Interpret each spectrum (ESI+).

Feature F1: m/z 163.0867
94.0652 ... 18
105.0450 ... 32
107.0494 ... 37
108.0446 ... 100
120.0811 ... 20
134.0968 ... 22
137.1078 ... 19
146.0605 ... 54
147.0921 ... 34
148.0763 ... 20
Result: The ion is C9H11N2O+. Estimated probability 0.95. It comes off at 57 s.
Peak formulas, by exact mass: 146.0605 C9H8NO+ (NH3 lost); 120.0811 C8H10N+ (HNCO lost); 108.0446 C6H6NO+ (C3H5N lost); 107.0494 C7H7O+ (C2H4N2 lost); 105.0450 C6H5N2+ (C3H6O lost); 94.0652 C6H8N+ (C3H3NO lost)

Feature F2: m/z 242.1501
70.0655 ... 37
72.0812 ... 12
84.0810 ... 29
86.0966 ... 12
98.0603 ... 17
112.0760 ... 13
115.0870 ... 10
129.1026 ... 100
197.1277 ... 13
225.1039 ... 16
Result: The ion is C11H20N3O3+. Class: Carboxylic acids and derivatives. Estimated probability 0.98. It comes off at 58 s.
Peak formulas, by exact mass: 129.1026 C6H13N2O+; 115.0870 C5H11N2O+; 112.0760 C6H10NO+; 98.0603 C5H8NO+; 86.0966 C5H12N+; 84.0810 C5H10N+; 72.0812 C4H10N+; 70.0655 C4H8N+

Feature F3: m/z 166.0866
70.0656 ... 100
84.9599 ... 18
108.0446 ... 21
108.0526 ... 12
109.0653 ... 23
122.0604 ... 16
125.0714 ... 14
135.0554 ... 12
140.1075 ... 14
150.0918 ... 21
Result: The ion is C9H12NO2+. Estimated probability 0.99. It comes off at 59 s.
Peak formulas, by exact mass: 122.0604 C7H8NO+ (C2H4O lost); 109.0653 C7H9O+ (C2H3NO lost); 108.0446 C6H6NO+ (C3H6O lost); 70.0656 C4H8N+ (C5H4O2 lost)

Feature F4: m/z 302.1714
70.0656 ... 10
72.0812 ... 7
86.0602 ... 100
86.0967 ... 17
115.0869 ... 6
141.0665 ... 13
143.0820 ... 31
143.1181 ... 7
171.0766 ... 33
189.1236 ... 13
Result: Ion C13H24N3O5+, likely [M+H]+ of C13H23N3O5; structure open. Class: Carboxylic acids and derivatives. Estimated probability 0.98. It comes off at 59 s.
Structure candidates for C13H23N3O5 [M+H]+, most likely first: CC(C)CC(NC(=O)CNC(=O)C1CC(O)CN1)C(=O)O (in silico) (0.10); CCC(C)C(NC(=O)CNC(=O)C1CC(O)CN1)C(=O)O (in silico) (0.06); other (0.84)
Peak formulas, by exact mass: 189.1236 C8H17N2O3+; 171.0766 C7H11N2O3+; 143.1181 C7H15N2O+; 143.0820 C6H11N2O2+; 141.0665 C6H9N2O2+; 115.0869 C5H11N2O+; 86.0967 C5H12N+; 86.0602 C4H8NO+; 72.0812 C4H10N+; 70.0656 C4H8N+

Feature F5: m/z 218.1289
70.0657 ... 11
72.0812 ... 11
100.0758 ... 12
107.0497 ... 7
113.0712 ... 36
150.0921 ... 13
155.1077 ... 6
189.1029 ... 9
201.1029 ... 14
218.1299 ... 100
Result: Ion C12H16N3O+, likely [M+H]+ of C12H15N3O; structure open. Estimated probability 0.78. It comes off at 59 s.
Peak formulas, by exact mass: 218.1299 C12H16N3O+ precursor; 201.1029 C12H13N2O+ (NH3 lost); 189.1029 C11H13N2O+ (CH3N lost); 150.0921 C9H12NO+ (C3H4N2 lost); 113.0712 C5H9N2O+; 107.0497 C7H7O+; 100.0758 C5H10NO+; 72.0812 C4H10N+; 70.0657 C4H8N+

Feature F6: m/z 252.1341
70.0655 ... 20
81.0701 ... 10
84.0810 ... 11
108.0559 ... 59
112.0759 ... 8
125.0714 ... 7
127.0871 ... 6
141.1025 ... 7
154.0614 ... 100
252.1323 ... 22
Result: Ion C12H18N3O3+, likely [M+H]+ of C12H17N3O3; structure open. Estimated probability 0.85. It comes off at 60 s.
Peak formulas, by exact mass: 252.1323 C12H18N3O3+ precursor; 154.0614 C6H8N3O2+ (C6H10O lost); 141.1025 C7H13N2O+; 127.0871 C6H11N2O+; 125.0714 C6H9N2O+; 112.0759 C6H10NO+; 108.0559 C5H6N3+; 84.0810 C5H10N+; 81.0701 C6H9+; 70.0655 C4H8N+

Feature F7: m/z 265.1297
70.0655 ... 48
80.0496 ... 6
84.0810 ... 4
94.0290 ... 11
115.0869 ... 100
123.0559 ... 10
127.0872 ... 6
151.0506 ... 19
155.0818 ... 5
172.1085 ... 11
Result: Ion C12H17N4O3+, likely [M+H]+ of C12H16N4O3; structure open. Class: Carboxylic acids and derivatives. Estimated probability 0.96. It comes off at 61 s.
Peak formulas, by exact mass: 172.1085 C7H14N3O2+ (C5H3NO lost); 155.0818 C7H11N2O2+; 151.0506 C7H7N2O2+; 127.0872 C6H11N2O+; 123.0559 C6H7N2O+; 115.0869 C5H11N2O+; 94.0290 C5H4NO+; 84.0810 C5H10N+; 80.0496 C5H6N+; 70.0655 C4H8N+

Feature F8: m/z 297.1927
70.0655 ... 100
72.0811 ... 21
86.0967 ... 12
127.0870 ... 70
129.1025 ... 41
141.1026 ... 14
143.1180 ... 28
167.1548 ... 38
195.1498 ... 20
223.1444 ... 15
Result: Ion C14H25N4O3+, likely [M+H]+ of C14H24N4O3; structure open. Class: Carboxylic acids and derivatives. Estimated probability 0.97. It comes off at 62 s.
Peak formulas, by exact mass: 223.1444 C12H19N2O2+ (C2H6N2O lost); 195.1498 C11H19N2O+; 167.1548 C10H19N2+; 143.1180 C7H15N2O+; 141.1026 C7H13N2O+; 129.1025 C6H13N2O+; 127.0870 C6H11N2O+; 86.0967 C5H12N+; 72.0811 C4H10N+; 70.0655 C4H8N+

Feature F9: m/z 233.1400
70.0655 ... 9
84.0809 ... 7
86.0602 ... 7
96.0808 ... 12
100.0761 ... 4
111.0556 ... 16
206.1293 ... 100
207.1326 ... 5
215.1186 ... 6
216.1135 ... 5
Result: The ion is C12H17N4O+. Estimated probability 0.96. It comes off at 62 s.
Peak formulas, by exact mass: 216.1135 C12H14N3O+ (NH3 lost); 206.1293 C11H16N3O+ (HCN lost); 111.0556 C5H7N2O+; 100.0761 C5H10NO+; 96.0808 C6H10N+; 86.0602 C4H8NO+; 84.0809 C5H10N+; 70.0655 C4H8N+

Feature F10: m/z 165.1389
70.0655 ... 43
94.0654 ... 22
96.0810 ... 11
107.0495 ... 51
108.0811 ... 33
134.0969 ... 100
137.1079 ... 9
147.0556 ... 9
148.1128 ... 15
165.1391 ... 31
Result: The ion is C10H17N2+. Estimated probability 0.98. It comes off at 62 s.
Structure candidates for C10H16N2 [M+H]+, most likely first: 1-methyl-2-(1-methylpyrrolidin-2-yl)pyrrole, CN1CCCC1c1cccn1C (0.10); other (0.90)
Peak formulas, by exact mass: 165.1391 C10H17N2+ precursor; 148.1128 C10H14N+ (NH3 lost); 137.1079 C8H13N2+ (C2H4 lost); 134.0969 C9H12N+ (CH5N lost); 108.0811 C7H10N+ (C3H7N lost); 96.0810 C6H10N+ (C4H7N lost); 94.0654 C6H8N+ (C4H9N lost); 70.0655 C4H8N+ (C6H9N lost)

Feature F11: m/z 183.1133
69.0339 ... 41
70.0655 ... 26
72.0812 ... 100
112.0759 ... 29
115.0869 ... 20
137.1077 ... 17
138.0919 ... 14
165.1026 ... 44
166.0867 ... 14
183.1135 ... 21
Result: The ion is C9H15N2O2+. Estimated probability 0.99. It comes off at 62 s.
Peak formulas, by exact mass: 183.1135 C9H15N2O2+ precursor; 166.0867 C9H12NO2+ (NH3 lost); 165.1026 C9H13N2O+ (H2O lost); 138.0919 C8H12NO+ (CH3NO lost); 137.1077 C8H13N2+ (CH2O2 lost); 115.0869 C5H11N2O+ (C4H4O lost); 112.0759 C6H10NO+ (C3H5NO lost); 72.0812 C4H10N+; 70.0655 C4H8N+; 69.0339 C4H5O+

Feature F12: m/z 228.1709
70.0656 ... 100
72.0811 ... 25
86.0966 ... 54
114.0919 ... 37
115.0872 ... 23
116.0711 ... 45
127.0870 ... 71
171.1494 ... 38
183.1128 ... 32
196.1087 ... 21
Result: Tentative composition C11H22N3O2+. Estimated probability 0.52. It comes off at 65 s.
Peak formulas, by exact mass: 183.1128 C9H15N2O2+ (C2H7N lost); 171.1494 C9H19N2O+ (C2H3NO lost); 127.0870 C6H11N2O+; 116.0711 C5H10NO2+; 115.0872 C5H11N2O+; 114.0919 C6H12NO+; 86.0966 C5H12N+; 72.0811 C4H10N+; 70.0656 C4H8N+

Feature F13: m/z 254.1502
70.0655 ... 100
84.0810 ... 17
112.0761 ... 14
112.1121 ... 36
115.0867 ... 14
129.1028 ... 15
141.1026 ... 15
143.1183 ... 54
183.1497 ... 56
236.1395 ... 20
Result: Ion C12H20N3O3+, likely [M+H]+ of C12H19N3O3; structure open. Estimated probability 0.85. It comes off at 67 s.
Peak formulas, by exact mass: 236.1395 C12H18N3O2+ (H2O lost); 183.1497 C10H19N2O+ (C2HNO2 lost); 143.1183 C7H15N2O+; 141.1026 C7H13N2O+; 129.1028 C6H13N2O+; 115.0867 C5H11N2O+; 112.1121 C7H14N+; 112.0761 C6H10NO+; 84.0810 C5H10N+; 70.0655 C4H8N+

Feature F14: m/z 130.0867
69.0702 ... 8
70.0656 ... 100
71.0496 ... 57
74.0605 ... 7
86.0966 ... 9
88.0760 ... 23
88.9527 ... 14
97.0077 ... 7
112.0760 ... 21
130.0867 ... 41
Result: Ion C6H12NO2+, likely [M+H]+ of C6H11NO2; structure open. Estimated probability 0.78. It comes off at 68 s.
Peak formulas, by exact mass: 130.0867 C6H12NO2+ precursor; 112.0760 C6H10NO+ (H2O lost); 88.0760 C4H10NO+ (C2H2O lost); 86.0966 C5H12N+ (CO2 lost); 74.0605 C3H8NO+ (C3H4O lost); 71.0496 C4H7O+ (C2H5NO lost); 70.0656 C4H8N+ (C2H4O2 lost); 69.0702 C5H9+ (CH3NO2 lost)

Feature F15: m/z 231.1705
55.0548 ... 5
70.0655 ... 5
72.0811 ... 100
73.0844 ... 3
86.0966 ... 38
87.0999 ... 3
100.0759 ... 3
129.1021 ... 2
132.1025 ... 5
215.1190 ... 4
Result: Ion C11H23N2O3+, likely [M+H]+ of C11H22N2O3; structure open. Class: Carboxylic acids and derivatives. Estimated probability 0.98. It comes off at 68 s.
Structure candidates for C11H22N2O3 [M+H]+, most likely first: Valylleucine, CC(C)CC(NC(=O)C(N)C(C)C)C(=O)O (0.08); ValylIsoleucine, CCC(C)C(NC(=O)C(N)C(C)C)C(=O)O (0.05); other (0.87)
Peak formulas, by exact mass: 132.1025 C6H14NO2+ (C5H9NO lost); 86.0966 C5H12N+; 72.0811 C4H10N+; 70.0655 C4H8N+; 55.0548 C4H7+

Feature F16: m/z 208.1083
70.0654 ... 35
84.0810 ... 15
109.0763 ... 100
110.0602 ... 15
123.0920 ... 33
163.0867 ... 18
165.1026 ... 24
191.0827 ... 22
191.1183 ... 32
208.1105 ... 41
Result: Tentative composition C10H14N3O2+. Estimated probability 0.84. It comes off at 70 s.
Peak formulas, by exact mass: 208.1105 C10H14N3O2+ precursor; 191.0827 C10H11N2O2+ (NH3 lost); 165.1026 C9H13N2O+ (HNCO lost); 163.0867 C9H11N2O+ (CH3NO lost); 123.0920 C7H11N2+ (C3H3NO2 lost); 110.0602 C6H8NO+ (C4H6N2O lost); 109.0763 C6H9N2+ (C4H5NO2 lost); 84.0810 C5H10N+; 70.0654 C4H8N+

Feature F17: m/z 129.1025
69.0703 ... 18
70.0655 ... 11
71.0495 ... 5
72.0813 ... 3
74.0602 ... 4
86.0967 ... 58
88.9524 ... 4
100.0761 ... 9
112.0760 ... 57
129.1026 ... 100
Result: The ion is C6H13N2O+. Estimated probability 1.00. It comes off at 70 s.
Peak formulas, by exact mass: 129.1026 C6H13N2O+ precursor; 112.0760 C6H10NO+ (NH3 lost); 100.0761 C5H10NO+ (CH3N lost); 86.0967 C5H12N+ (HNCO lost); 74.0602 C3H8NO+ (C3H5N lost); 72.0813 C4H10N+ (C2H3NO lost); 71.0495 C4H7O+ (C2H6N2 lost); 70.0655 C4H8N+ (C2H5NO lost); 69.0703 C5H9+ (CH4N2O lost)

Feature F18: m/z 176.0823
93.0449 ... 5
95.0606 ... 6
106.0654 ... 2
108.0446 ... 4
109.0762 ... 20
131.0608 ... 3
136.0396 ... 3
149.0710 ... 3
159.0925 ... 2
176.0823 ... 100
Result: The ion is C9H10N3O+. Estimated probability 0.98. It comes off at 72 s.
Peak formulas, by exact mass: 176.0823 C9H10N3O+ precursor; 149.0710 C8H9N2O+ (HCN lost); 131.0608 C8H7N2+ (CH3NO lost); 109.0762 C6H9N2+ (C3HNO lost); 108.0446 C6H6NO+ (C3H4N2 lost); 106.0654 C7H8N+ (C2H2N2O lost); 95.0606 C5H7N2+ (C4H3NO lost); 93.0449 C5H5N2+ (C4H5NO lost)

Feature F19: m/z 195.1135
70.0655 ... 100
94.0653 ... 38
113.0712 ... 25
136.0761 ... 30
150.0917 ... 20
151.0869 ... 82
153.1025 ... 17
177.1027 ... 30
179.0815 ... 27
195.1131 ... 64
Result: The ion is C10H15N2O2+. Estimated probability 0.91. It comes off at 72 s.
Peak formulas, by exact mass: 195.1131 C10H15N2O2+ precursor; 179.0815 C9H11N2O2+ (CH4 lost); 177.1027 C10H13N2O+ (H2O lost); 153.1025 C8H13N2O+ (C2H2O lost); 151.0869 C8H11N2O+ (C2H4O lost); 150.0917 C9H12NO+ (CH3NO lost); 136.0761 C8H10NO+ (C2H5NO lost); 113.0712 C5H9N2O+ (C5H6O lost); 94.0653 C6H8N+; 70.0655 C4H8N+

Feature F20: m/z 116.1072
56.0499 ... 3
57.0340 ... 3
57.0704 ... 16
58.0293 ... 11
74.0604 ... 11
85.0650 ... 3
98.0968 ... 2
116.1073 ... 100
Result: The ion is C6H14NO+. Estimated probability 1.00. It comes off at 72 s.
Peak formulas, by exact mass: 116.1073 C6H14NO+ precursor; 98.0968 C6H12N+ (H2O lost); 85.0650 C5H9O+ (CH5N lost); 74.0604 C3H8NO+ (C3H6 lost); 58.0293 C2H4NO+ (C4H10 lost); 57.0704 C4H9+ (C2H5NO lost); 57.0340 C3H5O+ (C3H9N lost); 56.0499 C3H6N+ (C3H8O lost)

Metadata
Organism: Homo sapiens
Mass spectrometer: Q Exactive
Material: tooth crown (enamel and dentin)
Treatment: hydrogen peroxide bleaching
Method: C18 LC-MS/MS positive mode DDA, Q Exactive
Dataset: phase 3 300 human teeth samples
